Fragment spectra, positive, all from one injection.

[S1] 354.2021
55.0548 102
70.0654 301 = C4H8N+
84.0807 785 = C5H10N+
101.0597 417 = C5H9O2+
130.0862 310 = C6H12NO2+
191.1180 715 = C11H15N2O+
207.1133 233 = C11H15N2O2+
225.1238 444 = C11H17N2O3+
291.1698 5142 = C16H23N2O3+
292.1737 411
309.1809 1220 = C16H25N2O4+
310.2126 331 = C16H28N3O3+
337.1747 291 = C17H25N2O5+
354.2027 10000 = C17H28N3O5+ precursor
ID: Best ion formula, uncertain: C17H28N3O5+. Estimated probability 0.64. RT 0.5 min.

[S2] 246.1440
55.0547 504 = C4H7+
70.0654 662 = C4H8N+
72.0810 627 = C4H10N+
82.0652 251 = C5H8N+
84.0808 507 = C5H10N+
86.0600 904 = C4H8NO+
87.0443 1057 = C4H7O2+
100.0757 1951 = C5H10NO+
101.0597 2054 = C5H9O2+
104.0704 1218 = C4H10NO2+
116.0703 282 = C5H10NO2+
118.0862 1646 = C5H12NO2+
200.1277 1849
246.1452 10000 = C10H20N3O4+ precursor
ID: The ion is C10H20N3O4+. Estimated probability 0.97. RT 0.5 min.

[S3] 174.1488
55.0547 1420 = C4H7+
56.0499 323 = C3H6N+
57.0703 1008 = C4H9+
70.0654 484 = C4H8N+
74.0966 1763 = C4H12N+
83.0492 1044 = C5H7O+
84.0809 329 = C5H10N+
86.0963 563 = C5H12N+
100.0757 3049 = C5H10NO+
101.0596 5659 = C5H9O2+
116.0707 322 = C5H10NO2+
128.0705 459
156.1384 637 = C9H18NO+
174.1488 10000 = C9H20NO2+ precursor
ID: Ion C9H20NO2+, likely [M+H]+ of C9H19NO2; structure open. Estimated probability 0.96. RT 0.5 min.

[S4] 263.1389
55.0548 1035 = C4H7+
70.0654 297 = C4H8N+
83.0494 255 = C5H7O+
84.0809 421 = C5H10N+
87.0440 371 = C4H7O2+
101.0597 1004 = C5H9O2+
114.0663 1932
127.0862 256 = C6H11N2O+
145.0765 303 = C9H9N2+
163.0867 2861 = C9H11N2O+
204.0883 252
245.0930 329
246.0763 843
263.1389 10000 = C14H19N2O3+ precursor
ID: The ion is C14H19N2O3+. Another ion of the same compound would help confirm this. Estimated probability 0.91. RT 0.6 min.

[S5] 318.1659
69.0702 183
70.0655 136
84.0446 453 = C4H6NO+
84.0810 406 = C5H10N+
86.0965 10000 = C5H12N+
87.0998 184
130.0503 121
130.0856 111
166.0983 109
189.1233 1492 = C8H17N2O3+
211.0873 558
227.0895 649
243.1342 499 = C11H19N2O4+
301.1179 842
ID: Ion C13H24N3O6+, likely [M+H]+ of C13H23N3O6; structure open. Estimated probability 0.95. RT 0.6 min.
Ranked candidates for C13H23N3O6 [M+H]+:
- gamma-Glu-Leu-Gly, CC(C)CC(NC(=O)CCC(N)C(=O)O)C(=O)NCC(=O)O 0.17
- not listed 0.83

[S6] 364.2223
58.9743 442
70.0656 598 = C4H8N+
84.0809 700 = C5H10N+
110.0714 663 = C5H8N3+
121.1013 702 = C9H13+
134.1344 530
167.1067 4065 = C10H15O2+
289.1803 556 = C18H25O3+
306.1743 548
318.2178 2474 = C18H28N3O2+
332.7899 553
364.2249 10000 = C19H30N3O4+ precursor
ID: Best ion formula, uncertain: C19H30N3O4+. Estimated probability 0.63. RT 0.6 min.

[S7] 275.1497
84.0811 1284 = C5H10N+
85.0760 703 = C4H9N2+
98.0965 1365 = C6H12N+
107.0493 953 = C7H7O+
109.0765 856 = C6H9N2+
110.0714 3591 = C5H8N3+
127.0976 2966 = C5H11N4+
215.1185 4048 = C13H15N2O+
257.1393 8062 = C14H17N4O+
275.1496 10000 = C14H19N4O2+ precursor
ID: The ion is C14H19N4O2+. Estimated probability 0.97. RT 0.7 min.

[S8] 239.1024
58.0656 1135 = C3H8N+
87.0441 1925 = C4H7O2+
102.0917 990 = C5H12NO+
108.0443 1025 = C6H6NO+
121.0647 1287 = C8H9O+
150.0914 1038 = C9H12NO+
155.1178 1068 = C8H15N2O+
175.0866 1444 = C10H11N2O+
178.0861 5269 = C10H12NO2+
194.0812 10000 = C10H12NO3+
203.0818 1873 = C11H11N2O2+
221.0923 4568 = C11H13N2O3+
222.0762 6143 = C11H12NO4+
239.1027 1412 = C11H15N2O4+ precursor
ID: The ion is C11H15N2O4+. Estimated probability 0.99. RT 0.7 min.
Ranked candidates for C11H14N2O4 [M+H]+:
- Nc1ccc(O)c(C(=O)NCCCC(=O)O)c1 (in silico) 0.15
- not listed 0.85

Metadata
Source: Mus musculus
MS platform: Q Exactive
Preparation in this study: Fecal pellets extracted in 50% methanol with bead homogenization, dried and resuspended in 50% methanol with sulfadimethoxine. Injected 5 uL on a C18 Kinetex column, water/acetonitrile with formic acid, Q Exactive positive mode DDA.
Material: feces
Latitude and longitude as deposited: 40.10 N, 107.25 W
Method: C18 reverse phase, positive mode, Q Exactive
Strain: C57BL/6N
Time: day -1
Setting: normal light:dark cycle
Social defeat: SD
Treatment: vehicle (borate-buffered saline)
Data set: ONR Primary - Stool
